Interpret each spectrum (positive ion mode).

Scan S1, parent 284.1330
(85.029,45) "C4H5O2+"
(91.035,12)
(97.027,14) "C5H5O2+"
(105.054,7) "C4H9O3+"
(122.081,11)
(127.037,43)
(143.003,8)
(144.103,10)
(145.049,100) "C6H9O4+"
(152.054,17) "C4H10NO5+"
(163.059,95) "C6H11O5+"
(180.084,10)
(181.069,7) "C6H13O6+"
(185.021,8)
(203.025,12)
(221.043,8)
(232.096,10)
(267.110,26)
-> Ion C10H22NO8+, likely [M+NH4]+ of C10H18O8; structure open. Retention 23 s.

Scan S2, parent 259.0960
(171.077,2)
(174.034,2)
(189.056,5) "C11H9O3+"
(199.075,3) "C13H11O2+"
(201.051,2)
(202.026,4)
(205.048,4) "C11H9O4+"
(213.051,3)
(217.051,6) "C12H9O4+"
(217.087,4) "C13H13O3+"
(227.077,7)
(229.050,18) "C13H9O4+"
(230.058,3)
(230.130,2)
(231.063,2) "C13H11O4+"
(243.107,3)
(244.074,3)
(259.095,100) "C15H15O4+ precursor"
-> The ion is C15H15O4+. Retention 24 s.
Ranked candidates for C15H14O4 [M+H]+: 5-Methoxyseselin, COc1cc2c(c3oc(=O)ccc13)C=CC(C)(C)O2: 0.09; 4-methoxy-8,8-dimethylpyrano[2,3-f]chromen-2-one, COc1cc(=O)oc2c3c(ccc12)OC(C)(C)C=C3: 0.05; 5-methoxy-2,2-dimethylpyrano[3,2-h]chromen-9-one, COc1cc2ccc(=O)oc2c2c1C=CC(C)(C)O2: 0.05; not listed: 0.81

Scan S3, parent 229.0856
(129.069,1) "C10H9+"
(131.049,2) "C9H7O+"
(147.044,2) "C9H7O2+"
(155.087,2) "C12H11+"
(159.043,3) "C10H7O2+"
(175.038,14) "C10H7O3+"
(176.041,2)
(183.080,2) "C13H11O+"
(185.058,2) "C12H9O2+"
(186.065,1)
(187.041,7)
(187.074,2) "C12H11O2+"
(199.038,2) "C12H7O3+"
(201.092,1) "C13H13O2+"
(211.074,3) "C14H11O2+"
(213.056,4) "C13H9O3+"
(214.065,4)
(229.086,100)
-> Ion C14H13O3+, likely [M+H]+ of C14H12O3; structure open. Retention 23 s.
Ranked candidates for C14H12O3 [M+H]+: Seselin, CC1(C)C=Cc2c(ccc3ccc(=O)oc23)O1: 0.19; Xanthyletin, CC1(C)C=Cc2cc3ccc(=O)oc3cc2O1: 0.11; not listed: 0.70

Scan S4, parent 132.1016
(84.956,2)
(86.096,95) "C5H12N+"
(87.055,4)
(87.098,5)
(132.101,100) "C6H14NO2+ precursor"
-> Ion C6H14NO2+, likely [M+H]+ of C6H13NO2; structure open. Likely class: Carboxylic acids and derivatives. Retention 21 s.
Ranked candidates for C6H13NO2 [M+H]+: 2-(propylamino)propanoic acid, CCCNC(C)C(=O)O: 0.10; Leucine, CC(C)CC(N)C(=O)O: 0.09; not listed: 0.81

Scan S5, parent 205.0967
(115.054,4)
(118.065,6) "C8H8N+"
(143.073,4)
(144.080,10) "C10H10N+"
(146.060,29) "C9H8NO+"
(147.064,4)
(158.087,3)
(159.089,5)
(170.059,4) "C11H8NO+"
(188.071,100) "C11H10NO2+"
(189.070,7)
(205.097,27) "C11H13N2O2+ precursor"
-> Putatively Tryptophan (C11H12N2O2, [M+H]+): c1cccc2[nH]cc(CC(N)C(=O)O)c12 Could also be O=C(O)CNCc1c[nH]c2ccccc12. (Indoles and derivatives). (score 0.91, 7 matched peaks). Retention 78 s.

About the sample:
Organism or sample type: Citrus sinensis
Mass spectrometer: maXis 4G
Preparation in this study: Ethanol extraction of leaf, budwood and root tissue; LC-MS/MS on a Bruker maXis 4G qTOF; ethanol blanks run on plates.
This injection: disease rating: 3.5; material: Roots; strain: Valencia scion; genotype: rootstock Swingle; setting: orchard grove; extract: ethanol
Project: UCR citrus survivor study orchard samples 2016 2017
